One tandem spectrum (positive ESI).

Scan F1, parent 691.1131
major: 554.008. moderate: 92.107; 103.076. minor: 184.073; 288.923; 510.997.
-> No confident match or formula. Elutes at 2.7 min.

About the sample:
Sample origin: Homo sapiens
Mass spectrometer: Exactive (Thermo Scientific)
Treatment: untreated control
Material: hepatoma cells
Extract: chloroform/methanol
Strain: HepG2
Study: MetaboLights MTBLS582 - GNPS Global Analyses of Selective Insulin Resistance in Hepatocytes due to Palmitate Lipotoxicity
